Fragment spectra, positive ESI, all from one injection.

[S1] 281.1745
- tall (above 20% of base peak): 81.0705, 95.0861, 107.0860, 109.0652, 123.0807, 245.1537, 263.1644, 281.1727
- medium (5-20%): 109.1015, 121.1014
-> Not annotated. RT = 7.0 min

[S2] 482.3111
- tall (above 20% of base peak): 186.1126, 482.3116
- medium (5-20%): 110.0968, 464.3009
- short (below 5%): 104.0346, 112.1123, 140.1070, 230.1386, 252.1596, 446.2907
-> Composition C26H44NO7+; not identified further. RT = 7.1 min.
Assigned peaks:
  482.3116 precursor
  464.3009 C26H42NO6+
  252.1596 C14H22NO3+
  230.1386 C11H20NO4+
  186.1126 C9H16NO3+
  140.1070 C8H14NO+
  110.0968 C7H12N+

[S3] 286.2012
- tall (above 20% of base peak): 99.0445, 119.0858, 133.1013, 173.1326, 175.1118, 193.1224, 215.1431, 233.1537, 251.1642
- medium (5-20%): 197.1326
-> Composition C15H28NO4+; not identified further. RT = 7.1 min.
Assigned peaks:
  251.1642 C15H23O3+
  233.1537 C15H21O2+
  215.1431 C15H19O+
  197.1326 C15H17+
  193.1224 C12H17O2+
  175.1118 C12H15O+
  173.1326 C13H17+
  119.0858 C9H11+
  99.0445 C5H7O2+

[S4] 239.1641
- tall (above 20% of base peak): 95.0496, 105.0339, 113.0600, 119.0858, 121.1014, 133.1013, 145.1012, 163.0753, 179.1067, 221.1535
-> Level 3: related to the [M+H]+ ion of 7-methylidene-10-oxo-4-propan-2-ylundec-5-enoic acid, C=C(C=CC(CCC(=O)O)C(C)C)CCC(C)=O, with -CH2 (-14.0157 Da). Ion C14H23O3+, neutral C14H22O3. The scaffold is a hypothesis. RT = 7.2 min.
Assigned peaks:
  221.1535 C14H21O2+
  179.1067 C11H15O2+
  145.1012 C11H13+
  119.0858 C9H11+
  113.0600 C6H9O2+
  95.0496 C6H7O+

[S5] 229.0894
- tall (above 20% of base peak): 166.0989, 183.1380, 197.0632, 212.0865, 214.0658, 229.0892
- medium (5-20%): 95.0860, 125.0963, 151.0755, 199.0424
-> C11H17O3S+; most likely C11H16O3S as [M+H]+. No structure assigned. Likely class: Benzene and substituted derivatives. RT = 7.2 min.
Assigned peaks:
  229.0892 precursor
  214.0658 C10H14O3S+•
  212.0865 C11H16O2S+•
  199.0424 C9H11O3S+
  197.0632 C10H13O2S+
  166.0989 C10H14O2+•
  151.0755 C9H11O2+
  125.0963 C8H13O+
  95.0860 C7H11+

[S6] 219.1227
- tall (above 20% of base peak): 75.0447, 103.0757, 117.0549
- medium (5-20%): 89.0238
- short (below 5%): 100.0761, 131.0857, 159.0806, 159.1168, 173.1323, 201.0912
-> C10H19O5+; most likely C10H18O5 as [M+H]+. No structure assigned. RT = 7.3 min.
Assigned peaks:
  117.0549 C5H9O3+
  103.0757 C5H11O2+
  89.0238 C3H5O3+
  75.0447 C3H7O2+
Chance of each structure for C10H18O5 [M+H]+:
  diethyl 2-ethoxy-2-methylpropanedioate, CCOC(=O)C(C)(OCC)C(=O)OCC 0.08
  ethyl 4,4-diethoxy-2-oxobutanoate, CCOC(=O)C(=O)CC(OCC)OCC 0.07
  ethyl 4,4-diethoxy-3-oxobutanoate, CCOC(=O)CC(=O)C(OCC)OCC 0.04
  other 0.81

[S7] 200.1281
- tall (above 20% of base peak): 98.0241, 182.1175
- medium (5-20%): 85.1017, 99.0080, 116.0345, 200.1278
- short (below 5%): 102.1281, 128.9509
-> Composition C10H18NO3+; not identified further. Likely class: Fatty Acyls. RT = 7.3 min.
Assigned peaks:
  200.1278 precursor
  182.1175 C10H16NO2+
  116.0345 C4H6NO3+
  99.0080 C4H3O3+
  98.0241 C4H4NO2+
  85.1017 C6H13+

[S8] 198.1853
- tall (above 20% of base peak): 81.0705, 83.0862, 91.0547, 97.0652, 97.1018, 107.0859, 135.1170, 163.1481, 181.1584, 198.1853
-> Composition C12H24NO+; not identified further. RT = 7.3 min.
Assigned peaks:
  198.1853 precursor
  181.1584 C12H21O+
  163.1481 C12H19+
  135.1170 C10H15+
  107.0859 C8H11+
  97.1018 C7H13+
  97.0652 C6H9O+
  91.0547 C7H7+
  83.0862 C6H11+
  81.0705 C6H9+

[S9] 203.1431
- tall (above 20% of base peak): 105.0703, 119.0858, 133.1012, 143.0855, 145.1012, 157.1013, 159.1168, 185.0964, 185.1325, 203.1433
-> Composition C14H19O+; not identified further. RT = 7.4 min.
Assigned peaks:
  203.1433 precursor
  185.1325 C14H17+
  159.1168 C12H15+
  157.1013 C12H13+
  145.1012 C11H13+
  143.0855 C11H11+
  119.0858 C9H11+
  105.0703 C8H9+

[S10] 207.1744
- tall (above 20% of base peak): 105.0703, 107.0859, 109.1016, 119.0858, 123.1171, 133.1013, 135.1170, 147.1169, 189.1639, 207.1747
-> Composition C14H23O+; not identified further. RT = 7.5 min.
Assigned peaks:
  207.1747 precursor
  189.1639 C14H21+
  147.1169 C11H15+
  135.1170 C10H15+
  123.1171 C9H15+
  119.0858 C9H11+
  109.1016 C8H13+
  107.0859 C8H11+
  105.0703 C8H9+

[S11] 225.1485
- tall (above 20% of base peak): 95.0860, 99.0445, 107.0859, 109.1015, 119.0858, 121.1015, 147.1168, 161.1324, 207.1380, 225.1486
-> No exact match. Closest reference: Walleminone, C=C1CC(O)C(O)C(C)C(=O)CC2C1CC2(C)C ([M+H]+ 253.1798), shifted by -28.0313 (-C2H4). Formula C13H20O3, [M+H]+. The formula is firmer than the structure. RT = 7.5 min.
Assigned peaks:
  225.1486 precursor
  207.1380 C13H19O2+
  161.1324 C12H17+
  147.1168 C11H15+
  119.0858 C9H11+
  109.1015 C8H13+
  107.0859 C8H11+
  99.0445 C5H7O2+
  95.0860 C7H11+

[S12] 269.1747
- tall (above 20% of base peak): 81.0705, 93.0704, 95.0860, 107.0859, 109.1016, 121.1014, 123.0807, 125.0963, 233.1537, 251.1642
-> Composition C15H25O4+; not identified further. RT = 7.5 min.
Assigned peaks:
  251.1642 C15H23O3+
  233.1537 C15H21O2+
  125.0963 C8H13O+
  109.1016 C8H13+
  107.0859 C8H11+
  95.0860 C7H11+
  93.0704 C7H9+
  81.0705 C6H9+

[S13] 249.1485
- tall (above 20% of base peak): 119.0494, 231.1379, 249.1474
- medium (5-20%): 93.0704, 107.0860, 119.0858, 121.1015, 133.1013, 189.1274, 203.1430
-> Unknown. RT = 7.5 min

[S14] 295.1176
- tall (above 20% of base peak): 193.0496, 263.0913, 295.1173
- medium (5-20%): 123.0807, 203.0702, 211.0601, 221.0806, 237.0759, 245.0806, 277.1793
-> Best ion formula, uncertain: C15H19O6+. RT = 7.7 min.
Assigned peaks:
  295.1173 precursor
  263.0913 C14H15O5+
  245.0806 C14H13O4+
  237.0759 C12H13O5+
  221.0806 C12H13O4+
  211.0601 C10H11O5+
  203.0702 C12H11O3+
  193.0496 C10H9O4+

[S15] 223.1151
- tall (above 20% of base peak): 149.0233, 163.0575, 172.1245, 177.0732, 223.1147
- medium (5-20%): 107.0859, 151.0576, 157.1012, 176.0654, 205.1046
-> Composition C13H19OS+; not identified further. Likely class: Thiophenols. RT = 7.8 min.
Assigned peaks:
  223.1147 precursor
  205.1046 C13H17S+
  177.0732 C11H13S+
  176.0654 C11H12S+•
  172.1245 C13H16+•
  163.0575 C10H11S+
  157.1012 C12H13+
  151.0576 C9H11S+
  107.0859 C8H11+

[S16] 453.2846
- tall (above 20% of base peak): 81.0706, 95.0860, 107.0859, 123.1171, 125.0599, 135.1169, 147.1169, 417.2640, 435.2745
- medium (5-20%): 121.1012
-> Composition C25H41O7+; not identified further. RT = 7.9 min.
Assigned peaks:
  435.2745 C25H39O6+
  417.2640 C25H37O5+
  147.1169 C11H15+
  135.1169 C10H15+
  125.0599 C7H9O2+
  123.1171 C9H15+
  107.0859 C8H11+
  95.0860 C7H11+
  81.0706 C6H9+

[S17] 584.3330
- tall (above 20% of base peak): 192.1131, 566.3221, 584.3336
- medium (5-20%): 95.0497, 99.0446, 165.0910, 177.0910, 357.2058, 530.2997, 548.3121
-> Composition C32H46N3O7+; not identified further. RT = 8.0 min.
Assigned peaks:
  584.3336 precursor
  566.3221 C32H44N3O6+
  548.3121 C32H42N3O5+
  530.2997 C29H42N2O7+•
  192.1131 C10H14N3O+
  177.0910 C11H13O2+
  165.0910 C10H13O2+
  99.0446 C5H7O2+
  95.0497 C6H7O+
Chance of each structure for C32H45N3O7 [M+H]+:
  CCNC(CCC1=CCNC(N)=C1)COc1cc(C2CC(O)CC(CCc3ccc(O)c(OC)c3)O2)cc(OC)c1O 0.10
  other 0.90

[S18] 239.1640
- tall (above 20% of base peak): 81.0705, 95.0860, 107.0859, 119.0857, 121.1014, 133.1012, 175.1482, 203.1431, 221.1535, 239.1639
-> Composition C14H23O3+; not identified further. RT = 8.0 min.
Assigned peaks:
  239.1639 precursor
  221.1535 C14H21O2+
  203.1431 C14H19O+
  175.1482 C13H19+
  119.0857 C9H11+
  107.0859 C8H11+
  95.0860 C7H11+
  81.0705 C6H9+

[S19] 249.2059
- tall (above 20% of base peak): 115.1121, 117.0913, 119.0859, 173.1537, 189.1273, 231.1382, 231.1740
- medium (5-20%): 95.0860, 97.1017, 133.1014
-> C13H29O4+; most likely C13H28O4 as [M+H]+. No structure assigned. Likely class: Organooxygen compounds. RT = 8.0 min.
Assigned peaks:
  173.1537 C10H21O2+
  119.0859 C9H11+
  117.0913 C6H13O2+
  115.1121 C7H15O+
  97.1017 C7H13+
  95.0860 C7H11+

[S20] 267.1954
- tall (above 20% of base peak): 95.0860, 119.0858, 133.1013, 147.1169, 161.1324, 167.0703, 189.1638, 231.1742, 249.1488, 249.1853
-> C16H27O3+; most likely C16H26O3 as [M+H]+. No structure assigned. RT = 8.1 min.
Assigned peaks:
  249.1853 C16H25O2+
  231.1742 C16H23O+
  189.1638 C14H21+
  167.0703 C9H11O3+
  161.1324 C12H17+
  147.1169 C11H15+
  119.0858 C9H11+
  95.0860 C7H11+

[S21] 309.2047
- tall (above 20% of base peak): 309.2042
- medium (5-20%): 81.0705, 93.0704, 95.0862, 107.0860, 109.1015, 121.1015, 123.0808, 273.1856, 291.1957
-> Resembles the [M+H-2H2O]+ spectrum of FA 18:2;O3 (m/z 293.2111); the precursor differs by +O. That gives C18H29O4+. The link is tentative. RT = 8.1 min.
Assigned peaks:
  309.2042 precursor
  291.1957 C18H27O3+
  273.1856 C18H25O2+
  109.1015 C8H13+
  107.0860 C8H11+
  95.0862 C7H11+
  93.0704 C7H9+
  81.0705 C6H9+

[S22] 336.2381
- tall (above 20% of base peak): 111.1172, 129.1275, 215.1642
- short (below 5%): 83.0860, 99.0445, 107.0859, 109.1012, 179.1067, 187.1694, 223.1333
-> C16H34NO6+; most likely C16H30O6 as [M+NH4]+. No structure assigned. RT = 8.1 min.
Assigned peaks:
  215.1642 C12H23O3+
  129.1275 C8H17O+
  111.1172 C8H15+

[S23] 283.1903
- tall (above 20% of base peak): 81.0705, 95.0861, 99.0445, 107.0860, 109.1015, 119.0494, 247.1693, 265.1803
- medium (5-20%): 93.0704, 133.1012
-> C16H27O4+; most likely C16H26O4 as [M+H]+. No structure assigned. RT = 8.1 min.
Assigned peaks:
  265.1803 C16H25O3+
  247.1693 C16H23O2+
  119.0494 C8H7O+
  109.1015 C8H13+
  107.0860 C8H11+
  99.0445 C5H7O2+
  95.0861 C7H11+
  93.0704 C7H9+
  81.0705 C6H9+

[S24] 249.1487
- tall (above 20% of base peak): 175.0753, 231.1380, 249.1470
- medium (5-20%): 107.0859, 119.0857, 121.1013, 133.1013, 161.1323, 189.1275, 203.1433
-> Unknown. RT = 8.1 min

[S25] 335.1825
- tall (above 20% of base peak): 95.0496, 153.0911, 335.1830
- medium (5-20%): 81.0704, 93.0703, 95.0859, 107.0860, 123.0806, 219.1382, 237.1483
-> Composition C17H28NaO5+; not identified further. Another ion of the same compound would help confirm this. RT = 8.2 min.
Assigned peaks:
  335.1830 precursor
  237.1483 C14H21O3+
  219.1382 C14H19O2+
  153.0911 C9H13O2+
  107.0860 C8H11+
  95.0859 C7H11+
  95.0496 C6H7O+
  93.0703 C7H9+
  81.0704 C6H9+

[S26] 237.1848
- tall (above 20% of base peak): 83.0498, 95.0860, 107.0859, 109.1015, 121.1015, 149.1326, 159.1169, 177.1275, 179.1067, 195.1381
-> Composition C15H25O2+; not identified further. RT = 8.2 min.
Assigned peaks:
  195.1381 C12H19O2+
  179.1067 C11H15O2+
  177.1275 C12H17O+
  159.1169 C12H15+
  149.1326 C11H17+
  109.1015 C8H13+
  107.0859 C8H11+
  95.0860 C7H11+
  83.0498 C5H7O+

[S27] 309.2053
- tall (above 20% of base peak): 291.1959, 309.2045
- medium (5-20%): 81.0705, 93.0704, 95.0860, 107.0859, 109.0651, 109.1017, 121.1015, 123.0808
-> No confident match or formula. RT = 8.2 min

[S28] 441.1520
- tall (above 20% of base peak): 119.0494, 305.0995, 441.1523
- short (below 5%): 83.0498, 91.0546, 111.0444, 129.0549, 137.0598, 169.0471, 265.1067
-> C22H26NaO8+; most likely C22H26O8 as [M+Na]+. No structure assigned. Likely class: Benzene and substituted derivatives. RT = 8.2 min.
Assigned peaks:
  441.1523 precursor
  305.0995 C14H18NaO6+
  129.0549 C6H9O3+
  119.0494 C8H7O+

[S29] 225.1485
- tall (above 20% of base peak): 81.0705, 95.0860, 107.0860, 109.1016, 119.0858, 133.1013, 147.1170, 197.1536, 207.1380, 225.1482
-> Level 3: related to the [M+H]+ ion of Walleminone, C=C1CC(O)C(O)C(C)C(=O)CC2C1CC2(C)C, with -C2H4 (-28.0313 Da). Formula C13H20O3, [M+H]+. The link is tentative. RT = 8.2 min.
Assigned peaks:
  225.1482 precursor
  207.1380 C13H19O2+
  147.1170 C11H15+
  119.0858 C9H11+
  109.1016 C8H13+
  107.0860 C8H11+
  95.0860 C7H11+
  81.0705 C6H9+

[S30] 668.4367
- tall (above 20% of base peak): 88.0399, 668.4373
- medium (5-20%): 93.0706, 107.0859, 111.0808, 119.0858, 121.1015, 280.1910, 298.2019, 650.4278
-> Composition C36H62NO10+; not identified further. RT = 8.3 min.
Assigned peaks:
  668.4373 precursor
  650.4278 C36H60NO9+
  298.2019 C16H28NO4+
  280.1910 C16H26NO3+
  119.0858 C9H11+
  111.0808 C7H11O+
  107.0859 C8H11+
  93.0706 C7H9+
  88.0399 C3H6NO2+

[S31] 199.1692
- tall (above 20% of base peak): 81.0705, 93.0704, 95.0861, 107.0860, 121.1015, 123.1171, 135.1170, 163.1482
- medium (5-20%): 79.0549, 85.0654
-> C12H23O2+; most likely C12H22O2 as [M+H]+. No structure assigned. RT = 8.4 min.
Assigned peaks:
  163.1482 C12H19+
  135.1170 C10H15+
  123.1171 C9H15+
  107.0860 C8H11+
  95.0861 C7H11+
  93.0704 C7H9+
  85.0654 C5H9O+
  81.0705 C6H9+
  79.0549 C6H7+

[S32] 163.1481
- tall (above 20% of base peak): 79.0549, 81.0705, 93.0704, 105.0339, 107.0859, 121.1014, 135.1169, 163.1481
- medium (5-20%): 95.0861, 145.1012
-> Composition C12H19+; not identified further. RT = 8.4 min.
Assigned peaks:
  163.1481 precursor
  135.1169 C10H15+
  107.0859 C8H11+
  95.0861 C7H11+
  93.0704 C7H9+
  81.0705 C6H9+
  79.0549 C6H7+

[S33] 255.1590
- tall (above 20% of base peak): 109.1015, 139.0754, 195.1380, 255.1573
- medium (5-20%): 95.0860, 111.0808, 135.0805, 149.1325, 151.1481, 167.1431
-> Unassigned. RT = 8.4 min

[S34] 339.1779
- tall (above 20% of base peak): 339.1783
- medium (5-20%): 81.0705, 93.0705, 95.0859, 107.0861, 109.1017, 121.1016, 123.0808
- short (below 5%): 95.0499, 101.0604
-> Composition C16H28NaO6+; not identified further. Another ion of the same compound would help confirm this. RT = 8.4 min.
Assigned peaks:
  339.1783 precursor
  109.1017 C8H13+
  107.0861 C8H11+
  101.0604 C5H9O2+
  95.0859 C7H11+
  95.0499 C6H7O+
  93.0705 C7H9+
  81.0705 C6H9+

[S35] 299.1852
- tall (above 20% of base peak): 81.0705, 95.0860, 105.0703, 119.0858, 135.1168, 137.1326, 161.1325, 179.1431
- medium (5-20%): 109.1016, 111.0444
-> Composition C16H27O5+; not identified further. RT = 8.5 min.
Assigned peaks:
  179.1431 C12H19O+
  161.1325 C12H17+
  137.1326 C10H17+
  135.1168 C10H15+
  119.0858 C9H11+
  111.0444 C6H7O2+
  109.1016 C8H13+
  105.0703 C8H9+
  95.0860 C7H11+
  81.0705 C6H9+

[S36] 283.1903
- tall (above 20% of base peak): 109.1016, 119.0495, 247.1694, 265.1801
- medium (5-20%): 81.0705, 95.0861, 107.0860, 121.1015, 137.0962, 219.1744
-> C16H27O4+; most likely C16H26O4 as [M+H]+. No structure assigned. RT = 8.5 min.
Assigned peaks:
  265.1801 C16H25O3+
  247.1694 C16H23O2+
  219.1744 C15H23O+
  137.0962 C9H13O+
  119.0495 C8H7O+
  109.1016 C8H13+
  107.0860 C8H11+
  95.0861 C7H11+
  81.0705 C6H9+

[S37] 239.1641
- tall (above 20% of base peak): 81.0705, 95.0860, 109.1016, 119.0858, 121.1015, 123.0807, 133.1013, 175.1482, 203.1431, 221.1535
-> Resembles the [M+H-H2O]+ spectrum of 5-hydroxyculmorin (CC1(C)C(O)CCC2(C)C3C(O)CC2(C)C(O)C31, m/z 237.1849); the precursor differs by +O -CH2. Ion formula C14H23O3+. The formula is firmer than the structure. RT = 8.5 min.
Assigned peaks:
  221.1535 C14H21O2+
  203.1431 C14H19O+
  175.1482 C13H19+
  119.0858 C9H11+
  109.1016 C8H13+
  95.0860 C7H11+
  81.0705 C6H9+

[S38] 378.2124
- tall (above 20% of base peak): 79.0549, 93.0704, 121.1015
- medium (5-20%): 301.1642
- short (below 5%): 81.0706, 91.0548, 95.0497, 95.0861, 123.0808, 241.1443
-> C17H32NO8+; most likely C17H28O8 as [M+NH4]+. No structure assigned. Likely class: Carboxylic acids and derivatives. RT = 8.6 min.
Assigned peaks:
  301.1642 C15H25O6+
  93.0704 C7H9+
  91.0548 C7H7+
  79.0549 C6H7+
Chance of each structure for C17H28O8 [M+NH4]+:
  4,6,8-triacetyloxynonan-2-yl acetate, CC(=O)OC(C)CC(CC(CC(C)OC(C)=O)OC(C)=O)OC(C)=O 0.21
  [5-acetyloxy-3,3-bis(2-acetyloxyethyl)pentyl] acetate, CC(=O)OCCC(CCOC(C)=O)(CCOC(C)=O)CCOC(C)=O 0.14
  [(2R,3R,4R,5S)-3,4,5-triacetyloxynonan-2-yl] acetate, CCCCC(OC(C)=O)C(OC(C)=O)C(OC(C)=O)C(C)OC(C)=O 0.06
  other 0.59

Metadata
Species named by the depositors: Lingulodinium
MS platform: Q Exactive
Setting: coastal pier, red tide bloom
Method: positive mode
Material: sea spray aerosol (PPL extracted)
Study: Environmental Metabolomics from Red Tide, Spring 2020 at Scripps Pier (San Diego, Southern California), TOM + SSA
